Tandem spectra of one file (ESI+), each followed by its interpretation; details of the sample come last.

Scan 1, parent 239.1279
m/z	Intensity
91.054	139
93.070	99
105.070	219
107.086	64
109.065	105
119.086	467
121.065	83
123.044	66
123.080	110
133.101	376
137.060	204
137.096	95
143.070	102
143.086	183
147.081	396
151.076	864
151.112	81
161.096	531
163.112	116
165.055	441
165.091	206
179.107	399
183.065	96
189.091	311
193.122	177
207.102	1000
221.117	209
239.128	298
The ion is C13H19O4+. Eluted at 5.7 min.
Peaks: m/z 91.054 C7H7+; m/z 93.070 C7H9+; m/z 105.070 C8H9+; m/z 107.086 C8H11+; m/z 109.065 C7H9O+; m/z 119.086 C9H11+; m/z 121.065 C8H9O+; m/z 123.044 C7H7O2+; m/z 137.060 C8H9O2+; m/z 137.096 C9H13O+; m/z 143.070 C7H11O3+; m/z 143.086 C11H11+; m/z 147.081 C10H11O+; m/z 151.076 C9H11O2+; m/z 151.112 C10H15O+; m/z 161.096 C11H13O+; m/z 163.112 C11H15O+; m/z 165.055 C9H9O3+; m/z 165.091 C10H13O2+; m/z 179.107 C11H15O2+; m/z 183.065 C9H11O4+; m/z 189.091 C12H13O2+; m/z 193.122 C12H17O2+; m/z 207.102 C12H15O3+; m/z 221.117 C13H17O3+; m/z 239.128 C13H19O4+ (precursor)

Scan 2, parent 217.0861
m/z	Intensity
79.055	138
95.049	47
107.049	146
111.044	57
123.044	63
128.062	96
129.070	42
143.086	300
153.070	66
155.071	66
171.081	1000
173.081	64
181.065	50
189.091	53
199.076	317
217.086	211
The ion is C13H13O3+. Eluted at 5.7 min.
Peaks: m/z 79.055 C6H7+; m/z 95.049 C6H7O+; m/z 107.049 C7H7O+; m/z 111.044 C6H7O2+; m/z 123.044 C7H7O2+; m/z 129.070 C10H9+; m/z 143.086 C11H11+; m/z 153.070 C12H9+; m/z 171.081 C12H11O+; m/z 181.065 C13H9O+; m/z 189.091 C12H13O2+; m/z 199.076 C13H11O2+; m/z 217.086 C13H13O3+ (precursor)

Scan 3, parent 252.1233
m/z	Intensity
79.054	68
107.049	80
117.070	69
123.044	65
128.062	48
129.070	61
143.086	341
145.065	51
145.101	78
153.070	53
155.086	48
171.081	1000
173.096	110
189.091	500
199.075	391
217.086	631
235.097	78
Ion C13H18NO4+, likely [M+NH4]+ of C13H14O4; structure open. Eluted at 5.8 min.
Peaks: m/z 79.054 C6H7+; m/z 107.049 C7H7O+; m/z 117.070 C9H9+; m/z 123.044 C7H7O2+; m/z 129.070 C10H9+; m/z 143.086 C11H11+; m/z 145.065 C10H9O+; m/z 145.101 C11H13+; m/z 153.070 C12H9+; m/z 155.086 C12H11+; m/z 171.081 C12H11O+; m/z 173.096 C12H13O+; m/z 189.091 C12H13O2+; m/z 199.075 C13H11O2+; m/z 217.086 C13H13O3+; m/z 235.097 C13H15O4+

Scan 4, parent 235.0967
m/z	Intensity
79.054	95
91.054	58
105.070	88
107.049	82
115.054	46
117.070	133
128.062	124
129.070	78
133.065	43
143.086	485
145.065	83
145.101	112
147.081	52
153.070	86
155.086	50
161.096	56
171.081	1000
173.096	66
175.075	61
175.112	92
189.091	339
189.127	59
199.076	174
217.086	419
The ion is C13H15O4+. Eluted at 5.8 min.
Peaks: m/z 79.054 C6H7+; m/z 91.054 C7H7+; m/z 105.070 C8H9+; m/z 107.049 C7H7O+; m/z 115.054 C9H7+; m/z 117.070 C9H9+; m/z 128.062 C10H8+•; m/z 129.070 C10H9+; m/z 133.065 C9H9O+; m/z 143.086 C11H11+; m/z 145.065 C10H9O+; m/z 145.101 C11H13+; m/z 147.081 C10H11O+; m/z 153.070 C12H9+; m/z 155.086 C12H11+; m/z 161.096 C11H13O+; m/z 171.081 C12H11O+; m/z 173.096 C12H13O+; m/z 175.075 C11H11O2+; m/z 189.091 C12H13O2+; m/z 199.076 C13H11O2+; m/z 217.086 C13H13O3+

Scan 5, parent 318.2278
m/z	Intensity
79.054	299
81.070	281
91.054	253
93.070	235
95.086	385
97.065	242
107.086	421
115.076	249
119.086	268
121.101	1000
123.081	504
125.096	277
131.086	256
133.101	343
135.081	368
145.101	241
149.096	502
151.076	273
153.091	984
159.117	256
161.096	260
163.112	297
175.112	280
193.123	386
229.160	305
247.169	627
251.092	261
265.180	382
Ion C16H32NO5+, likely [M+NH4]+ of C16H28O5; structure open. Eluted at 5.8 min.
Peaks: m/z 79.054 C6H7+; m/z 81.070 C6H9+; m/z 91.054 C7H7+; m/z 93.070 C7H9+; m/z 95.086 C7H11+; m/z 97.065 C6H9O+; m/z 107.086 C8H11+; m/z 115.076 C6H11O2+; m/z 119.086 C9H11+; m/z 125.096 C8H13O+; m/z 135.081 C9H11O+; m/z 145.101 C11H13+; m/z 149.096 C10H13O+; m/z 151.076 C9H11O2+; m/z 153.091 C9H13O2+; m/z 159.117 C12H15+; m/z 161.096 C11H13O+; m/z 163.112 C11H15O+; m/z 229.160 C16H21O+; m/z 247.169 C16H23O2+; m/z 265.180 C16H25O3+

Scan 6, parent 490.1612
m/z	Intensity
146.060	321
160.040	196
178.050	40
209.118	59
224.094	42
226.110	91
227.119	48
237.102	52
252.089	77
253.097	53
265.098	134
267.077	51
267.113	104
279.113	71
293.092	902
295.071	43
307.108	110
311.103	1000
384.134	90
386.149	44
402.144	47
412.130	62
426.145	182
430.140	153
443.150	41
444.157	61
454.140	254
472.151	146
Ion C26H24N3O7+, likely [M+H]+ of C26H23N3O7; structure open. Likely class: Benzene and substituted derivatives. Eluted at 5.8 min.
Peaks: m/z 146.060 C9H8NO+; m/z 160.040 C9H6NO2+; m/z 178.050 C9H8NO3+; m/z 209.118 C12H17O3+; m/z 227.119 C14H15N2O+; m/z 237.102 C15H13N2O+; m/z 253.097 C15H13N2O2+; m/z 265.098 C16H13N2O2+; m/z 267.077 C15H11N2O3+; m/z 267.113 C16H15N2O2+; m/z 279.113 C17H15N2O2+; m/z 293.092 C17H13N2O3+; m/z 295.071 C16H11N2O4+; m/z 307.108 C18H15N2O3+; m/z 311.103 C17H15N2O4+; m/z 384.134 C23H18N3O3+; m/z 386.149 C23H20N3O3+; m/z 402.144 C23H20N3O4+; m/z 412.130 C24H18N3O4+; m/z 426.145 C25H20N3O4+; m/z 430.140 C24H20N3O5+; m/z 444.157 C25H22N3O5+; m/z 454.140 C26H20N3O5+; m/z 472.151 C26H22N3O6+

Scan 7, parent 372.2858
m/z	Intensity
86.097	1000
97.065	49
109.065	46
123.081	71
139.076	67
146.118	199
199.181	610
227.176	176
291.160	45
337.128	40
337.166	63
Ion C19H38N3O4+, likely [M+H]+ of C19H37N3O4; structure open. Eluted at 5.9 min.
Peaks: m/z 86.097 C5H12N+; m/z 97.065 C6H9O+; m/z 109.065 C7H9O+; m/z 139.076 C8H11O2+; m/z 146.118 C7H16NO2+; m/z 199.181 C11H23N2O+; m/z 227.176 C12H23N2O2+

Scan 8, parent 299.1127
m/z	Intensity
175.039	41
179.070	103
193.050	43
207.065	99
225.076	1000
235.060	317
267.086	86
Ion C14H19O7+, likely [M+H]+ of C14H18O7; structure open. Eluted at 5.9 min.
Peaks: m/z 179.070 C10H11O3+; m/z 193.050 C10H9O4+; m/z 207.065 C11H11O4+; m/z 225.076 C11H13O5+; m/z 235.060 C12H11O5+; m/z 267.086 C13H15O6+

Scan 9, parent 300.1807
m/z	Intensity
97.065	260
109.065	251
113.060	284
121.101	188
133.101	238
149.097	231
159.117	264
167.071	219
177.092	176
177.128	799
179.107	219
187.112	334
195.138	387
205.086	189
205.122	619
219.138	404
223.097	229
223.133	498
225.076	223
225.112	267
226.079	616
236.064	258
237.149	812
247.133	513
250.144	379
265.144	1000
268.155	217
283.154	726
The ion is C15H26NO5+. Eluted at 5.9 min.
Peaks: m/z 97.065 C6H9O+; m/z 109.065 C7H9O+; m/z 113.060 C6H9O2+; m/z 149.097 C10H13O+; m/z 159.117 C12H15+; m/z 167.071 C9H11O3+; m/z 177.128 C12H17O+; m/z 179.107 C11H15O2+; m/z 187.112 C13H15O+; m/z 195.138 C12H19O2+; m/z 205.086 C12H13O3+; m/z 205.122 C13H17O2+; m/z 219.138 C14H19O2+; m/z 223.097 C12H15O4+; m/z 223.133 C13H19O3+; m/z 225.112 C12H17O4+; m/z 237.149 C14H21O3+; m/z 247.133 C15H19O3+; m/z 250.144 C14H20NO3+; m/z 265.144 C15H21O4+; m/z 268.155 C14H22NO4+; m/z 283.154 C15H23O5+

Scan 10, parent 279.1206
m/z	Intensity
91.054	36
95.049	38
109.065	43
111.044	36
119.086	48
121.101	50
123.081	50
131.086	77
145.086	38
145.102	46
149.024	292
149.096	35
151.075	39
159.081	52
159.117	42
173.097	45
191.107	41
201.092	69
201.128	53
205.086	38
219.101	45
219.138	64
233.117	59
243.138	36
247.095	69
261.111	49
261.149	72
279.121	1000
The ion is C13H20NaO5+. This ion alone may not settle the call. Eluted at 5.9 min.
Peaks: m/z 91.054 C7H7+; m/z 95.049 C6H7O+; m/z 109.065 C7H9O+; m/z 111.044 C6H7O2+; m/z 119.086 C9H11+; m/z 145.086 C7H13O3+; m/z 145.102 C11H13+; m/z 149.024 C8H5O3+; m/z 149.096 C10H13O+; m/z 151.075 C9H11O2+; m/z 159.081 C11H11O+; m/z 159.117 C12H15+; m/z 173.097 C12H13O+; m/z 191.107 C12H15O2+; m/z 201.092 C13H13O2+; m/z 205.086 C12H13O3+; m/z 247.095 C12H16NaO4+; m/z 279.121 C13H20NaO5+ (precursor)

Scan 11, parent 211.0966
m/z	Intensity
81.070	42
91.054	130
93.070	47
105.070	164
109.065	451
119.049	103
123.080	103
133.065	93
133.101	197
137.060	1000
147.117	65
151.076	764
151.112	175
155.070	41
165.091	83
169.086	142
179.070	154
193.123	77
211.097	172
The ion is C11H15O4+. Eluted at 6.0 min.
Peaks: m/z 81.070 C6H9+; m/z 91.054 C7H7+; m/z 93.070 C7H9+; m/z 105.070 C8H9+; m/z 109.065 C7H9O+; m/z 119.049 C8H7O+; m/z 133.065 C9H9O+; m/z 137.060 C8H9O2+; m/z 151.076 C9H11O2+; m/z 155.070 C8H11O3+; m/z 165.091 C10H13O2+; m/z 169.086 C9H13O3+; m/z 179.070 C10H11O3+; m/z 211.097 C11H15O4+ (precursor)

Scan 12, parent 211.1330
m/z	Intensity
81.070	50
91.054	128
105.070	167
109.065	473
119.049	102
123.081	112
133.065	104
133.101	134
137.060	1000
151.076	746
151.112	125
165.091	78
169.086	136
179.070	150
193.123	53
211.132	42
The ion is C12H19O3+. Eluted at 6.0 min.
Peaks: m/z 81.070 C6H9+; m/z 91.054 C7H7+; m/z 105.070 C8H9+; m/z 109.065 C7H9O+; m/z 133.065 C9H9O+; m/z 137.060 C8H9O2+; m/z 151.076 C9H11O2+; m/z 151.112 C10H15O+; m/z 165.091 C10H13O2+; m/z 169.086 C9H13O3+; m/z 193.123 C12H17O2+; m/z 211.132 C12H19O3+ (precursor)

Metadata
Sample origin: Pseudo-nitzschia cuspidata
Acquired on: Q Exactive
Treatment: jasmonic acid
Method: Q Exactive
Project: 220420 PcuspJA EnvMetabOrbi
MassIVE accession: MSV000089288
